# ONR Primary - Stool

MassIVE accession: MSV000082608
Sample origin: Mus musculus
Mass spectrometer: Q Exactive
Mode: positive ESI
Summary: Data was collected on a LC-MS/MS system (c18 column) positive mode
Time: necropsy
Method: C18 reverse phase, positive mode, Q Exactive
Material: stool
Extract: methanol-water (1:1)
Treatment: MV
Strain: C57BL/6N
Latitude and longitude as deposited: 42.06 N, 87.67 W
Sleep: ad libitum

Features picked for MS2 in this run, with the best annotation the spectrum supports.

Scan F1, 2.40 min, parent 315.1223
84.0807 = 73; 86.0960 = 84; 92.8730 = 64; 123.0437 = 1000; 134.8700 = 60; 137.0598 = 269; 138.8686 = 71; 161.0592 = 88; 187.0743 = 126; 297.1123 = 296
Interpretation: C18H19O5+; most likely C18H18O5 as [M+H]+. No structure assigned.
Peaks: 123.0437 C7H7O2+ loss of C11H12O3 | 137.0598 C8H9O2+ loss of C10H10O3 | 161.0592 C10H9O2+ loss of C8H10O3 | 187.0743 C12H11O2+ loss of C6H8O3 | 297.1123 C18H17O4+ loss of H2O

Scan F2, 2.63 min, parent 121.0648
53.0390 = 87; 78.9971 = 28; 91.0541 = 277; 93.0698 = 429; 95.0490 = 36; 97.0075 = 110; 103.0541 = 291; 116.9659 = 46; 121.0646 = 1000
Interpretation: Ion formula C8H9O+; adduct and structure open.
Peaks: 53.0390 C4H5+ loss of C4H4O | 91.0541 C7H7+ loss of CH2O | 93.0698 C7H9+ loss of CO | 95.0490 C6H7O+ loss of C2H2 | 103.0541 C8H7+ loss of H2O | 121.0646 precursor

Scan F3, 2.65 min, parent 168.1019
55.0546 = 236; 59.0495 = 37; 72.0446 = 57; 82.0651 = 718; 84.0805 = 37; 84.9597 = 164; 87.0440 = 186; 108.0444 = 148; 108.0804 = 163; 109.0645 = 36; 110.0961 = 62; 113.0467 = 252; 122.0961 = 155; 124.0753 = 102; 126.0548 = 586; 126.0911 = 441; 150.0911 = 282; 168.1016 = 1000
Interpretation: Ion formula C9H14NO2+; adduct and structure open.
Peaks: 55.0546 C4H7+ loss of C5H7NO2 | 59.0495 C3H7O+ loss of C6H7NO | 72.0446 C3H6NO+ loss of C6H8O | 82.0651 C5H8N+ loss of C4H6O2 | 84.0805 C5H10N+ loss of C4H4O2 | 87.0440 C4H7O2+ loss of C5H7N | 108.0444 C6H6NO+ loss of C3H8O | 108.0804 C7H10N+ loss of C2H4O2 | 109.0645 C7H9O+ loss of C2H5NO | 110.0961 C7H12N+ loss of C2H2O2 | 122.0961 C8H12N+ loss of CH2O2 | 124.0753 C7H10NO+ loss of C2H4O | 126.0548 C6H8NO2+ loss of C3H6 | 126.0911 C7H12NO+ loss of C2H2O | 150.0911 C9H12NO+ loss of H2O | 168.1016 precursor

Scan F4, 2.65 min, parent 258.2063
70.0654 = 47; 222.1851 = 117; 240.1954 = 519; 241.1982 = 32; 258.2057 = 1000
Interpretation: C14H28NO3+; most likely C14H27NO3 as [M+H]+. No structure assigned.
Candidates for C14H27NO3 [M+H]+, with the chance of each: CC1NC(CCCCCCCC(=O)O)CCC1O 0.21 | not listed 0.79
Peaks: 70.0654 C4H8N+ loss of C10H20O3 | 222.1851 C14H24NO+ loss of 2 H2O | 240.1954 C14H26NO2+ loss of H2O | 258.2057 precursor

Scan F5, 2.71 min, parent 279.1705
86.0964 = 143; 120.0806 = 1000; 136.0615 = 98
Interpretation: C15H22N2O3, seen as [M+H]+. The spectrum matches H-Phe-Leu-OH, CC(C)CC(NC(=O)C(N)Cc1ccccc1)C(=O)O (MSI level 2). The spectrum does not separate it from Phenylalanylisoleucine (CCC(C)C(NC(=O)C(N)Cc1ccccc1)C(=O)O). Belongs to Organic acids and derivatives > Carboxylic acids and derivatives.
Peaks: 86.0964 C5H12N+ loss of C10H11NO3 | 120.0806 C8H10N+ loss of C7H13NO3

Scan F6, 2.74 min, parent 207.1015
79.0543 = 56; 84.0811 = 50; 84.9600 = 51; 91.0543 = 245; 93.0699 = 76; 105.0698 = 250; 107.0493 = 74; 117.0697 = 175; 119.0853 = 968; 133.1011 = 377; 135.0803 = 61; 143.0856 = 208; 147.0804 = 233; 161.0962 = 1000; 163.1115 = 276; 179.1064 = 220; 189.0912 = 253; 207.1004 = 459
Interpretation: Ion formula C12H15O3+; adduct and structure open.
Candidates for C12H14O3 [M+H]+, with the chance of each: 4-methyl-2-oxatricyclo[6.3.1.04,12]dodec-7-ene-3,9-dione, CC12CCC=C3C(=O)CCC(OC1=O)C32 0.08 | 3a,4,5,6,9,10-hexahydro-1H-benzo[d][1]benzofuran-2,8-dione, O=C1C=C2CCCC3OC(=O)CC23CC1 0.08 | CC12CCC(=O)C1C1(C=CC(=O)O1)CC2 0.06 | not listed 0.78
Peaks: 79.0543 C6H7+ loss of C6H8O3 | 91.0543 C7H7+ loss of C5H8O3 | 93.0699 C7H9+ loss of C5H6O3 | 105.0698 C8H9+ loss of C4H6O3 | 107.0493 C7H7O+ loss of C5H8O2 | 117.0697 C9H9+ loss of C3H6O3 | 119.0853 C9H11+ loss of C3H4O3 | 133.1011 C10H13+ loss of C2H2O3 | 135.0803 C9H11O+ loss of C3H4O2 | 143.0856 C11H11+ loss of CH2O2 + H2O | 147.0804 C10H11O+ loss of C2H4O2 | 161.0962 C11H13O+ loss of CH2O2 | 163.1115 C11H15O+ loss of CO2 | 179.1064 C11H15O2+ loss of CO | 189.0912 C12H13O2+ loss of H2O | 207.1004 precursor

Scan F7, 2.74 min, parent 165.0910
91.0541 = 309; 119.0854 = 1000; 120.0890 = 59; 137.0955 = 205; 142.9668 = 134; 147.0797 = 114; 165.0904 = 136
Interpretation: Ion formula C10H13O2+; adduct and structure open.
Peaks: 91.0541 C7H7+ loss of C3H6O2 | 119.0854 C9H11+ loss of CH2O2 | 137.0955 C9H13O+ loss of CO | 147.0797 C10H11O+ loss of H2O | 165.0904 precursor

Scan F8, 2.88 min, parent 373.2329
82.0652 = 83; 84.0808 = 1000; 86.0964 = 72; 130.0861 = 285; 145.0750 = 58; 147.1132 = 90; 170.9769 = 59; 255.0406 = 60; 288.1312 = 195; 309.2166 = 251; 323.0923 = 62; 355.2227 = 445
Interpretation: C18H33N2O6+; most likely C18H32N2O6 as [M+H]+. No structure assigned. Class: Carboxylic acids and derivatives.
Peaks: 82.0652 C5H8N+ | 84.0808 C5H10N+ | 86.0964 C5H12N+ | 130.0861 C6H12NO2+ | 145.0750 C9H9N2+ | 147.1132 C6H15N2O2+ | 288.1312 C12H20N2O6+• | 309.2166 C17H29N2O3+ loss of CH2O2 + H2O | 355.2227 C18H31N2O5+ loss of H2O

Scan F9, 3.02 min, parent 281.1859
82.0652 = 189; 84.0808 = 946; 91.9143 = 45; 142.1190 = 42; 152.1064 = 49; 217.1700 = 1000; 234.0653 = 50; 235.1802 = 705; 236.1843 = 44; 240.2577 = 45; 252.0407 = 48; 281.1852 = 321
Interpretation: Ion formula probably C15H25N2O3+.
Peaks: 82.0652 C5H8N+ loss of C10H17NO3 | 84.0808 C5H10N+ loss of C10H15NO3 | 152.1064 C9H14NO+ loss of C6H11NO2 | 217.1700 C14H21N2+ loss of CH2O2 + H2O | 235.1802 C14H23N2O+ loss of CH2O2 | 281.1852 precursor

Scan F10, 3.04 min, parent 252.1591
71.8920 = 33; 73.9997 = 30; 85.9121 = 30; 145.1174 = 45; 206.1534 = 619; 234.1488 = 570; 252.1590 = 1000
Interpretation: Ion formula C14H22NO3+; adduct and structure open.
Candidates for C14H21NO3 [M+H]+, with the chance of each: CCN1C(=O)C2C3CC4C(OC1(C(C)C)C42)C3O 0.09 | CCCCN1CCC2C=CCC(C(=O)O)C2C1=O 0.04 | O=C(O)C1CCC1C(=O)N1CC2CCCCC2C1 0.04 | not listed 0.83
Peaks: 206.1534 C13H20NO+ loss of CH2O2 | 234.1488 C14H20NO2+ loss of H2O | 252.1590 precursor

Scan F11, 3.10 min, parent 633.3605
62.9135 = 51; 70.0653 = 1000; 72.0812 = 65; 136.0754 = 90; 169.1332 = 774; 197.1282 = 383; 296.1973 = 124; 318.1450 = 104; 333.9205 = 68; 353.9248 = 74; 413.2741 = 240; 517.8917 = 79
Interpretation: C31H49N6O8+; most likely C31H48N6O8 as [M+H]+. No structure assigned. Class: Polypeptides.
Candidates for C31H48N6O8 [M+H]+, with the chance of each: CC(C)C(NC(=O)C(NC(=O)C(NC(=O)C1CCCN1C(=O)C(Cc1ccc(O)cc1)NC(=O)CN)C(C)C)C(C)C)C(=O)O (in silico) 0.22 | not listed 0.78
Peaks: 70.0653 C4H8N+ | 72.0812 C4H10N+ | 136.0754 C8H10NO+ | 169.1332 C9H17N2O+ | 197.1282 C10H17N2O2+ | 296.1973 C15H26N3O3+ | 318.1450 C16H20N3O4+ | 413.2741 C20H37N4O5+

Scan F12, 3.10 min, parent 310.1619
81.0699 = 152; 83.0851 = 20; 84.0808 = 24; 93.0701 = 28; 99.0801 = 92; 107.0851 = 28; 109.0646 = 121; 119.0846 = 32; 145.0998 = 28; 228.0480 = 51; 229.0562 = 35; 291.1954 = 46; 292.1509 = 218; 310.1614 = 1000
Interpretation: C14H25NNaO5+; most likely C14H25NO5 as [M+Na]+. No structure assigned. Another ion of the same compound would help confirm this.
Peaks: 81.0699 C6H9+ | 83.0851 C6H11+ | 84.0808 C5H10N+ | 93.0701 C7H9+ | 99.0801 C6H11O+ | 107.0851 C8H11+ | 109.0646 C7H9O+ | 119.0846 C9H11+ loss of C5H14NNaO5 | 292.1509 C14H23NNaO4+ loss of H2O | 310.1614 precursor

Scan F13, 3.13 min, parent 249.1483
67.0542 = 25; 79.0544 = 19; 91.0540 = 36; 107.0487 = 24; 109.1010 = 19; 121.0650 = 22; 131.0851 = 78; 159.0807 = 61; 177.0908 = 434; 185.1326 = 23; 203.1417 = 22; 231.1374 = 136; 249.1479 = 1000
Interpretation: Ion formula C15H21O3+; adduct and structure open.
Peaks: 67.0542 C5H7+ loss of C10H14O3 | 79.0544 C6H7+ loss of C9H14O3 | 91.0540 C7H7+ loss of C8H14O3 | 107.0487 C7H7O+ loss of C8H14O2 | 109.1010 C8H13+ loss of C7H8O3 | 121.0650 C8H9O+ loss of C7H12O2 | 131.0851 C10H11+ loss of C5H10O3 | 159.0807 C11H11O+ loss of C4H10O2 | 177.0908 C11H13O2+ loss of C4H8O | 185.1326 C14H17+ loss of CH2O2 + H2O | 231.1374 C15H19O2+ loss of H2O | 249.1479 precursor

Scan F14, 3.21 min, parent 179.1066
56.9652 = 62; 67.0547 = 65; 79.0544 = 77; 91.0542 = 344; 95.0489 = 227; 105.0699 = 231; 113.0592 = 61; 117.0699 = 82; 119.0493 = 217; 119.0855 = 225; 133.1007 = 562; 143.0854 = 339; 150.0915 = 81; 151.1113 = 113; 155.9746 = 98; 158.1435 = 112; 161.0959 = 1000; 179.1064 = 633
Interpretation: C11H15O2+; most likely C11H14O2 as [M+H]+. No structure assigned.
Peaks: 67.0547 C5H7+ loss of C6H8O2 | 79.0544 C6H7+ loss of C5H8O2 | 91.0542 C7H7+ loss of C4H8O2 | 95.0489 C6H7O+ loss of C5H8O | 105.0699 C8H9+ loss of C3H6O2 | 113.0592 C6H9O2+ loss of C5H6 | 117.0699 C9H9+ loss of C2H6O2 | 119.0493 C8H7O+ loss of C3H8O | 119.0855 C9H11+ loss of C2H4O2 | 133.1007 C10H13+ loss of CH2O2 | 143.0854 C11H11+ loss of 2 H2O | 151.1113 C10H15O+ loss of CO | 161.0959 C11H13O+ loss of H2O | 179.1064 precursor

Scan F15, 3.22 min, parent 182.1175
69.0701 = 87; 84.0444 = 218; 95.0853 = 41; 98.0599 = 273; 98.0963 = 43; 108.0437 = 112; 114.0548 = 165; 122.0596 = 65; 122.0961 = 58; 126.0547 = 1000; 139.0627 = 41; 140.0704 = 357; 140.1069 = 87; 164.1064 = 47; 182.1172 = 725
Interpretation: Ion formula C10H16NO2+; adduct and structure open.
Peaks: 69.0701 C5H9+ loss of C5H7NO2 | 84.0444 C4H6NO+ loss of C6H10O | 95.0853 C7H11+ loss of C3H5NO2 | 98.0599 C5H8NO+ loss of C5H8O | 98.0963 C6H12N+ loss of C4H4O2 | 108.0437 C6H6NO+ loss of C4H10O | 114.0548 C5H8NO2+ loss of C5H8 | 122.0596 C7H8NO+ loss of C3H8O | 122.0961 C8H12N+ loss of C2H4O2 | 126.0547 C6H8NO2+ loss of C4H8 | 140.0704 C7H10NO2+ loss of C3H6 | 140.1069 C8H14NO+ loss of C2H2O | 164.1064 C10H14NO+ loss of H2O | 182.1172 precursor

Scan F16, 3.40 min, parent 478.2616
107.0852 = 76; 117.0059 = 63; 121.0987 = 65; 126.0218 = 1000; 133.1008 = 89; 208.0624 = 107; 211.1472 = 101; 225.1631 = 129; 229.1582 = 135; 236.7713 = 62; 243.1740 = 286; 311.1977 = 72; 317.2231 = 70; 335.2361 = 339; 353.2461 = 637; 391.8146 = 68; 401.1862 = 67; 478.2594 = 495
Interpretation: Ion formula C26H40NO5S+; adduct and structure open. Class: Steroids and steroid derivatives.
Peaks: 107.0852 C8H11+ | 126.0218 C2H8NO3S+ | 133.1008 C10H13+ | 211.1472 C16H19+ | 225.1631 C17H21+ | 229.1582 C16H21O+ | 243.1740 C17H23O+ | 335.2361 C24H31O+ loss of C2H9NO4S | 353.2461 C24H33O2+ loss of C2H7NO3S | 478.2594 precursor

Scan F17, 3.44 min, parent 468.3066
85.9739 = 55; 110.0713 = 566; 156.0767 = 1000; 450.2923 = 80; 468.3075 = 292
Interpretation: Ion formula C24H42N3O6+; adduct and structure open. Class: Carboxylic acids and derivatives.
Peaks: 110.0713 C5H8N3+ | 156.0767 C6H10N3O2+ | 468.3075 precursor

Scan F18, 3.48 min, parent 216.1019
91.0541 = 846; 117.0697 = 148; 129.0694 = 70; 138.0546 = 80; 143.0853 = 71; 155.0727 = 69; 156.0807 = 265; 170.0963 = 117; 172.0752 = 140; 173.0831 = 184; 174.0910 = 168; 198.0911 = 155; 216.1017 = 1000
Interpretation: Ion formula C13H14NO2+; adduct and structure open.
Peaks: 91.0541 C7H7+ loss of C6H7NO2 | 117.0697 C9H9+ loss of C4H5NO2 | 129.0694 C10H9+ loss of C3H5NO2 | 138.0546 C7H8NO2+ loss of C6H6 | 143.0853 C11H11+ loss of C2H3NO2 | 156.0807 C11H10N+ loss of C2H4O2 | 170.0963 C12H12N+ loss of CH2O2 | 172.0752 C11H10NO+ loss of C2H4O | 173.0831 C11H11NO+• | 174.0910 C11H12NO+ loss of C2H2O | 198.0911 C13H12NO+ loss of H2O | 216.1017 precursor

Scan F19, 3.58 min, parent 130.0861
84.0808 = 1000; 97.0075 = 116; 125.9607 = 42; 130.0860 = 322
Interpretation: C6H12NO2+; most likely C6H11NO2 as [M+H]+. No structure assigned. Class: Carboxylic acids and derivatives.
Candidates for C6H11NO2 [M+H]+, with the chance of each: Pipecolic acid, O=C(O)C1CCCCN1 0.44 | N-Methyl-L-proline, CN1CCCC1C(=O)O 0.04 | not listed 0.52
Peaks: 84.0808 C5H10N+ loss of CH2O2 | 130.0860 precursor

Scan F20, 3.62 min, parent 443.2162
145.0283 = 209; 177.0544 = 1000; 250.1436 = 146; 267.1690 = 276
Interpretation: Ion formula C24H31N2O6+; adduct and structure open. Class: Cinnamic acids and derivatives.
Peaks: 145.0283 C9H5O2+ | 177.0544 C10H9O3+ | 250.1436 C14H20NO3+ loss of C10H11NO3 | 267.1690 C14H23N2O3+ loss of C10H8O3

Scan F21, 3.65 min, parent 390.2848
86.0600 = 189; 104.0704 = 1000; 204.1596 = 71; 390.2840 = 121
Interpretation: Ion formula probably C20H40NO6+. Another ion of the same compound would help confirm this.
Peaks: 204.1596 C10H22NO3+ loss of C10H18O3 | 390.2840 precursor

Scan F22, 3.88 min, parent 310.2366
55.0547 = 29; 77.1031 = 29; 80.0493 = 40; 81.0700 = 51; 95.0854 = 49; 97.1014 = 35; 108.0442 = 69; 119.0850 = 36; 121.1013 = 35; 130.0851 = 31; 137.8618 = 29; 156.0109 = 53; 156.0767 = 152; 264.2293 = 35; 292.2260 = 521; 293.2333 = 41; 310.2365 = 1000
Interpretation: Ion C18H32NO3+; neutral C18H31NO3, RDBE 4; structure open.
Peaks: 55.0547 C4H7+ | 80.0493 C5H6N+ | 81.0700 C6H9+ | 95.0854 C7H11+ | 97.1014 C7H13+ | 108.0442 C6H6NO+ | 119.0850 C9H11+ loss of C9H21NO3 | 121.1013 C9H13+ loss of C9H19NO3 | 130.0851 C6H12NO2+ loss of C12H20O | 292.2260 C18H30NO2+ loss of H2O | 310.2365 precursor

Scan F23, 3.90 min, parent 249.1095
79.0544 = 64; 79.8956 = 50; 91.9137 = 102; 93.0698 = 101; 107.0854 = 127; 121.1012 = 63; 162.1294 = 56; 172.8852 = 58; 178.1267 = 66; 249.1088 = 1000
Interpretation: Ion formula C12H18NaO4+; adduct and structure open. Another ion of the same compound would help confirm this.
Peaks: 79.0544 C6H7+ loss of C6H11NaO4 | 93.0698 C7H9+ loss of C5H9NaO4 | 107.0854 C8H11+ loss of C4H7NaO4 | 121.1012 C9H13+ loss of C3H5NaO4 | 249.1088 precursor

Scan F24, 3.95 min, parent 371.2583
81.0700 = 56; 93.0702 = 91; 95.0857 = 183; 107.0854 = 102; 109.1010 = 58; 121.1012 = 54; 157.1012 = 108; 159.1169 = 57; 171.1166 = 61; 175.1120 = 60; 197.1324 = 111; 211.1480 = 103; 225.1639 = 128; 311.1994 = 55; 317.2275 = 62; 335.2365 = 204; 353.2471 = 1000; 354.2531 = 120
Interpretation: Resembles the [M+H-2H2O]+ spectrum of 3a,4b,7a-trihydroxy-5b-cholanoic acid (CC(CCC(=O)O)C1CCC2C3C(O)CC4C(O)C(O)CCC4(C)C3CCC12C, m/z 373.2737); the precursor differs by -H2. Ion formula C24H35O3+. The link is tentative.
Peaks: 93.0702 C7H9+ | 95.0857 C7H11+ | 107.0854 C8H11+ | 109.1010 C8H13+ | 121.1012 C9H13+ | 157.1012 C12H13+ | 159.1169 C12H15+ | 171.1166 C13H15+ | 175.1120 C12H15O+ loss of C12H20O2 | 197.1324 C15H17+ loss of C9H18O3 | 211.1480 C16H19+ loss of C8H16O3 | 225.1639 C17H21+ loss of C7H14O3 | 335.2365 C24H31O+ loss of 2 H2O | 353.2471 C24H33O2+ loss of H2O

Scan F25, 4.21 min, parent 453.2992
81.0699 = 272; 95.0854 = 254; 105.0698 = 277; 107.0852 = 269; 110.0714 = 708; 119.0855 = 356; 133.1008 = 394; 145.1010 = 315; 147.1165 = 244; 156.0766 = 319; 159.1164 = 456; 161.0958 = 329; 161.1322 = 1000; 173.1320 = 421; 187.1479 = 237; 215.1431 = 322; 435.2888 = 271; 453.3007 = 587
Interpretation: Ion formula C29H41O4+; adduct and structure open.
Peaks: 81.0699 C6H9+ | 95.0854 C7H11+ | 105.0698 C8H9+ | 107.0852 C8H11+ | 119.0855 C9H11+ | 133.1008 C10H13+ | 145.1010 C11H13+ | 147.1165 C11H15+ | 159.1164 C12H15+ | 161.0958 C11H13O+ | 161.1322 C12H17+ | 173.1320 C13H17+ | 187.1479 C14H19+ | 215.1431 C15H19O+ | 435.2888 C29H39O3+ loss of H2O | 453.3007 precursor

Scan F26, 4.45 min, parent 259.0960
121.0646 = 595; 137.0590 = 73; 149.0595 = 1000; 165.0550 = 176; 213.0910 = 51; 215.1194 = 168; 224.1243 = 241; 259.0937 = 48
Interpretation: Ion formula C15H15O4+; adduct and structure open. Class: Stilbenes.
Peaks: 121.0646 C8H9O+ loss of C7H6O3 | 137.0590 C8H9O2+ loss of C7H6O2 | 149.0595 C9H9O2+ loss of C6H6O2 | 165.0550 C9H9O3+ loss of C6H6O | 213.0910 C14H13O2+ loss of CH2O2 | 259.0937 precursor

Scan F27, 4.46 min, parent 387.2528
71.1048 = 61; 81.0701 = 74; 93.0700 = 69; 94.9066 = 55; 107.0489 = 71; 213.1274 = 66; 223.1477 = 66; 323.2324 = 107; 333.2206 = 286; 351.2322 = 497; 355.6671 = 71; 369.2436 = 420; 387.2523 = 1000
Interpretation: Ion formula C24H35O4+; adduct and structure open. Class: Steroids and steroid derivatives.
Peaks: 81.0701 C6H9+ | 93.0700 C7H9+ | 107.0489 C7H7O+ | 213.1274 C15H17O+ loss of C9H18O3 | 223.1477 C17H19+ loss of C7H16O4 | 333.2206 C24H29O+ loss of 3 H2O | 351.2322 C24H31O2+ loss of 2 H2O | 369.2436 C24H33O3+ loss of H2O | 387.2523 precursor

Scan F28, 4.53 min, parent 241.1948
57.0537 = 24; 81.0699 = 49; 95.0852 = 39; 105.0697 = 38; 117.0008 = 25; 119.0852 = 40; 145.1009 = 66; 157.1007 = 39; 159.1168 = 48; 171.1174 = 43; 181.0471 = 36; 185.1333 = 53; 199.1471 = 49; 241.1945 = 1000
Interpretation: Ion formula C18H25+; adduct and structure open. Class: Steroids and steroid derivatives.
Candidates for C18H28O2 [M+H-2H2O]+, with the chance of each: Bolandiol, CC12CCC3C4CCC(O)C=C4CCC3C1CCC2O 0.29 | CC12CCCC(=CC=C3CC(O)CC(O)C3)C1CCC2 0.08 | not listed 0.63
Peaks: 81.0699 C6H9+ loss of C12H16 | 95.0852 C7H11+ loss of C11H14 | 105.0697 C8H9+ loss of C10H16 | 119.0852 C9H11+ loss of C9H14 | 145.1009 C11H13+ loss of C7H12 | 157.1007 C12H13+ loss of C6H12 | 159.1168 C12H15+ loss of C6H10 | 171.1174 C13H15+ loss of C5H10 | 199.1471 C15H19+ loss of C3H6 | 241.1945 precursor

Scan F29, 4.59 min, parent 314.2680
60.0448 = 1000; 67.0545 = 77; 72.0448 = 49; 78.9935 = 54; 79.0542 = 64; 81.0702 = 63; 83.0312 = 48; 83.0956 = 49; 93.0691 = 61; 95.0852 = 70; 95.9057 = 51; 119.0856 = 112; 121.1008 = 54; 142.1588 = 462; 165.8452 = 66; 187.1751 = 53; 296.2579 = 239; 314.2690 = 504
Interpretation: Ion formula C18H36NO3+; adduct and structure open.
Peaks: 60.0448 C2H6NO+ | 67.0545 C5H7+ | 72.0448 C3H6NO+ | 79.0542 C6H7+ | 81.0702 C6H9+ | 93.0691 C7H9+ | 95.0852 C7H11+ | 119.0856 C9H11+ loss of C9H25NO3 | 121.1008 C9H13+ loss of C9H23NO3 | 142.1588 C9H20N+ loss of C9H16O3 | 296.2579 C18H34NO2+ loss of H2O | 314.2690 precursor
